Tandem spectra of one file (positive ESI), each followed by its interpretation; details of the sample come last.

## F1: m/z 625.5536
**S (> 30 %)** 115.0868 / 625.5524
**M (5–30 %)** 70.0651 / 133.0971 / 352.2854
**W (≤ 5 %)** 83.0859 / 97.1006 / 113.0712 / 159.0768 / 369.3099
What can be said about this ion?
Composition C37H73N2O5+; not identified further. Confidence 1.00. RT 23.5 min.
Peak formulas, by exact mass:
- 70.0651: C4H8N+
- 115.0868: C5H11N2O+
- 133.0971: C5H13N2O2+
- 352.2854: C21H38NO3+
- 369.3099: C21H41N2O3+
- 625.5524: precursor

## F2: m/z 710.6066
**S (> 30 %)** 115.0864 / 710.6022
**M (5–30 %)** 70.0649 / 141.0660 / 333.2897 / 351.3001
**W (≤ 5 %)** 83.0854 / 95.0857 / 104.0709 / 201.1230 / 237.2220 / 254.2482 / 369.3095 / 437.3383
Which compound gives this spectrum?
Likely formula C41H79N3O6 ([M+H]+, ion C41H80N3O6+). Confidence 0.91. RT 23.7 min.
Structure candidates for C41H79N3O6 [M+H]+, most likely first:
- CCCCCCCCCCCCCCCC(=O)OC(CCCCCCCCCCCCC)CC(=O)NC(CCCN)C(=O)NCCCC(=O)O (in silico) (0.11)
- not listed (0.89)
Peak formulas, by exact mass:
- 70.0649: C4H8N+
- 104.0709: C4H10NO2+
- 115.0864: C5H11N2O+
- 141.0660: C6H9N2O2+
- 237.2220: C16H29O+
- 333.2897: C21H37N2O+
- 351.3001: C21H39N2O2+
- 710.6022: precursor

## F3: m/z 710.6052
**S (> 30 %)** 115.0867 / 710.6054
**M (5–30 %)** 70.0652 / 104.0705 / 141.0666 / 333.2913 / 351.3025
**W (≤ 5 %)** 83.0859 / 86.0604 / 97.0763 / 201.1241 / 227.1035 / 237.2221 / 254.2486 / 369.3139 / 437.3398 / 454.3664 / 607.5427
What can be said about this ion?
Likely formula C41H79N3O6 ([M+H]+, ion C41H80N3O6+). Confidence 0.91. RT 23.5 min.
Structure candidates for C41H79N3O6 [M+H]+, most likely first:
- CCCCCCCCCCCCCCCC(=O)OC(CCCCCCCCCCCCC)CC(=O)NC(CCCN)C(=O)NCCCC(=O)O (in silico) (0.11)
- not listed (0.89)
Peak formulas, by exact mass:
- 70.0652: C4H8N+
- 104.0705: C4H10NO2+
- 115.0867: C5H11N2O+
- 141.0666: C6H9N2O2+
- 201.1241: C9H17N2O3+
- 237.2221: C16H29O+
- 333.2913: C21H37N2O+
- 710.6054: precursor

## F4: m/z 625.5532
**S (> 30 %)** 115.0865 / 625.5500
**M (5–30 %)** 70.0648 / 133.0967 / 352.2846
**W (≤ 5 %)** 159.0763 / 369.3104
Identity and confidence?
Composition C37H73N2O5+; not identified further. Confidence 1.00. RT 23.7 min.
Peak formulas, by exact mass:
- 70.0648: C4H8N+
- 115.0865: C5H11N2O+
- 133.0967: C5H13N2O2+
- 352.2846: C21H38NO3+
- 625.5500: precursor

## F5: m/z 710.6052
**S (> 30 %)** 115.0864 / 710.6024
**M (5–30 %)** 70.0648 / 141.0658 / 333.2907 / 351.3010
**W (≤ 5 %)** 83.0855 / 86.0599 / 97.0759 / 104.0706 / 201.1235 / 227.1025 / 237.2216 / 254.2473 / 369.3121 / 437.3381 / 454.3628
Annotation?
Likely formula C41H79N3O6 ([M+H]+, ion C41H80N3O6+). Confidence 0.91. RT 23.7 min.
Structure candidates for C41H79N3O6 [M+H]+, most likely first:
- CCCCCCCCCCCCCCCC(=O)OC(CCCCCCCCCCCCC)CC(=O)NC(CCCN)C(=O)NCCCC(=O)O (in silico) (0.11)
- not listed (0.89)
Peak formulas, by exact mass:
- 70.0648: C4H8N+
- 104.0706: C4H10NO2+
- 115.0864: C5H11N2O+
- 141.0658: C6H9N2O2+
- 201.1235: C9H17N2O3+
- 237.2216: C16H29O+
- 333.2907: C21H37N2O+
- 351.3010: C21H39N2O2+
- 710.6024: precursor

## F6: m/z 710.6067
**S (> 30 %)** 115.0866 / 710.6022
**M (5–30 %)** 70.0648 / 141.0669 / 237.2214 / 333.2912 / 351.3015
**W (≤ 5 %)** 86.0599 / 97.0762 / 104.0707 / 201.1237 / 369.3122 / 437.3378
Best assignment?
Likely formula C41H79N3O6 ([M+H]+, ion C41H80N3O6+). Confidence 0.91. RT 23.7 min.
Structure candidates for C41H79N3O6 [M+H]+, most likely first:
- CCCCCCCCCCCCCCCC(=O)OC(CCCCCCCCCCCCC)CC(=O)NC(CCCN)C(=O)NCCCC(=O)O (in silico) (0.11)
- not listed (0.89)
Peak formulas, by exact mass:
- 70.0648: C4H8N+
- 115.0866: C5H11N2O+
- 237.2214: C16H29O+
- 333.2912: C21H37N2O+
- 351.3015: C21H39N2O2+
- 369.3122: C21H41N2O3+
- 710.6022: precursor

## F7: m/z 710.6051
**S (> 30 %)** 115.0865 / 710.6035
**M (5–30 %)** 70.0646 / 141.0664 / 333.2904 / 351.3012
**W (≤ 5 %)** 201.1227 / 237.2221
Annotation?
Composition C41H80N3O6+; not identified further. Confidence 0.91. RT 23.9 min.
Peak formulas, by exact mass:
- 70.0646: C4H8N+
- 115.0865: C5H11N2O+
- 141.0664: C6H9N2O2+
- 333.2904: C21H37N2O+
- 351.3012: C21H39N2O2+
- 710.6035: precursor

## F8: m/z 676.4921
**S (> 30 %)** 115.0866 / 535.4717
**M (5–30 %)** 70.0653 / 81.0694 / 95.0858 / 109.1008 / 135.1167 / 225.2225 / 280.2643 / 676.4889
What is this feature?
Level 3: PE 31:1 | C36H70NO8P | [M+H]+. RT 23.7 min.
Peak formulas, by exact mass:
- 70.0653: C4H8N+
- 81.0694: C6H9+
- 95.0858: C7H11+
- 109.1008: C8H13+
- 135.1167: C10H15+
- 280.2643: C18H34NO+
- 535.4717: C34H63O4+
- 676.4889: precursor

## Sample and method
Sample origin: Vibrio
Acquired on: impact II
This injection: medium: agar; strain: Cn52-H1; extract: Wet
Data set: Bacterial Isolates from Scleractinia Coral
